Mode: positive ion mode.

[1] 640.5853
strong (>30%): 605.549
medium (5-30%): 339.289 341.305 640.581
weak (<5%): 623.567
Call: C39H78NO5+; most likely C39H74O5 as [M+NH4]+. No structure assigned. Likely class: Glycerolipids. RT = 8.5 min

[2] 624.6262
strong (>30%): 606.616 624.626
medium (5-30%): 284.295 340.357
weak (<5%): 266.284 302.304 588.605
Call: [M+H]+ of Cer 40:0;O2, C40H81NO3; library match, given at the level the spectrum supports. Compound class: ceramide. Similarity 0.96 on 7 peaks. RT = 8.6 min

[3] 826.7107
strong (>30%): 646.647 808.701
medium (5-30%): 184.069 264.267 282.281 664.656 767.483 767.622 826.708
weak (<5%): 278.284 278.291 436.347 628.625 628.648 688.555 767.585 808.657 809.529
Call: C49H96NO8+; most likely C49H95NO8 as [M+H]+. No structure assigned. RT = 8.6 min

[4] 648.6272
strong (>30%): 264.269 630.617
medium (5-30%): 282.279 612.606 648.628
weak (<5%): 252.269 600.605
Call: Fragments: 630.617 C42H80NO2+, 612.606 C42H78NO+, 282.279 C18H36NO+, 264.269 C18H34N+, 252.269 C17H34N+. Head-group and chain ions give ceramide: Cer 18:1;O2/24:1, C42H81NO3, [M+H]+. RT = 8.5 min

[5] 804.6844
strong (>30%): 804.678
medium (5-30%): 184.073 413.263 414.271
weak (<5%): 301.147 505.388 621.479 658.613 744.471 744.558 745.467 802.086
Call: Lipid: PC O-38:0 (C46H94NO7P, [M+H]+). RT = 8.7 min

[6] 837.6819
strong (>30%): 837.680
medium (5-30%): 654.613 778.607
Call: [M+Na]+ of SM 42:1;O2, C47H95N2O6P. RT = 8.2 min

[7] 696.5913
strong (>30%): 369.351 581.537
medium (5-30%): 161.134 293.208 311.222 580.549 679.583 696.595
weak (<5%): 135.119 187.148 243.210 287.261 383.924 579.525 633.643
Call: Peaks explained: 369.351 C27H45+, 311.222 C18H31O4+. Composition C45H78NO4+; not identified further. Likely class: Steroids and steroid derivatives. RT = 8.9 min

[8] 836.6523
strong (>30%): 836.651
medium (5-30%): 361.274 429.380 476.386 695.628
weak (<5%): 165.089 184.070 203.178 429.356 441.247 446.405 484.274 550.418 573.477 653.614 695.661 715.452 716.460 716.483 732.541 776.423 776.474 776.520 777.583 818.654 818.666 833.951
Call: Composition C49H91NO7P+; not identified further. RT = 8.8 min

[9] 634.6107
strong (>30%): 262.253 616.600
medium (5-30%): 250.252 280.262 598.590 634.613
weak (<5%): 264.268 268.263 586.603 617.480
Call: Assigned ions: 616.600 C41H78NO2+, 262.253 C18H32N+. C41H80NO3+; most likely C41H79NO3 as [M+H]+. No structure assigned. RT = 8.3 min

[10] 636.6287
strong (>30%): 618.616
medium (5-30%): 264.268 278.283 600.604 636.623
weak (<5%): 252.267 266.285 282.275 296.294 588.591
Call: Composition C41H82NO3+; not identified further. Likely class: Sphingolipids. RT = 8.6 min

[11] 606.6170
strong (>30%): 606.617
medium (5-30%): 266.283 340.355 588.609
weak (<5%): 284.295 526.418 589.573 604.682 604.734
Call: Fragments: 588.609 C40H78NO+, 340.355 C22H46NO+, 284.295 C18H38NO+, 266.283 C18H36N+. Composition C40H80NO2+; not identified further. Likely class: Sphingolipids. RT = 8.6 min

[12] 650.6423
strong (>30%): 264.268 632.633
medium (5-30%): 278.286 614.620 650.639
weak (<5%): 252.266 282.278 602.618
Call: [M+H]+ of Cer 18:1;O2/24:0, C42H83NO3 (rule-based lipid annotation). Double-bond positions are not determined. RT = 8.9 min

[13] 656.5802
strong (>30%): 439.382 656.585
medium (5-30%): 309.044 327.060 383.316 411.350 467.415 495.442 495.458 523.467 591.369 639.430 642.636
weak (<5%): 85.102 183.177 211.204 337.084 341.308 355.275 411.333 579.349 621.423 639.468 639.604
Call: triacylglycerol; TG 36:0; C39H74O6; [M+NH4]+. RT = 8.8 min

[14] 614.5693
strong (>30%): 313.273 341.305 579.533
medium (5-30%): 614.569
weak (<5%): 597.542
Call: Tentative composition C37H76NO5+. RT = 8.4 min

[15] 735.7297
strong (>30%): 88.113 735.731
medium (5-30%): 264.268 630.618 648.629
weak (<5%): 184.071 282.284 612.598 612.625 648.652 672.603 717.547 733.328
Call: Unassigned. RT = 8.5 min

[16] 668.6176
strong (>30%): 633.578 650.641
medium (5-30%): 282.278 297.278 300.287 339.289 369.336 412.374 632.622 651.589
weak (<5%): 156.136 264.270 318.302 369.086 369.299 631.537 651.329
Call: C41H82NO5+; most likely C41H78O5 as [M+NH4]+. No structure assigned. RT = 8.7 min

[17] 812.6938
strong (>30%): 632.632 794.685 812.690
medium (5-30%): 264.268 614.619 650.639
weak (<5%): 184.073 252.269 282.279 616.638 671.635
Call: C48H94NO8+; most likely C48H93NO8 as [M+H]+. No structure assigned. Likely class: Sphingolipids. RT = 8.4 min

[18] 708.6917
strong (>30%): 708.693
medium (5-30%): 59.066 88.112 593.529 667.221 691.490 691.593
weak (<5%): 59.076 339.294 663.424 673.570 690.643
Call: No confident match or formula. RT = 8.7 min

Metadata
Source: Homo sapiens
Clinical group: control
Material: plasma
Data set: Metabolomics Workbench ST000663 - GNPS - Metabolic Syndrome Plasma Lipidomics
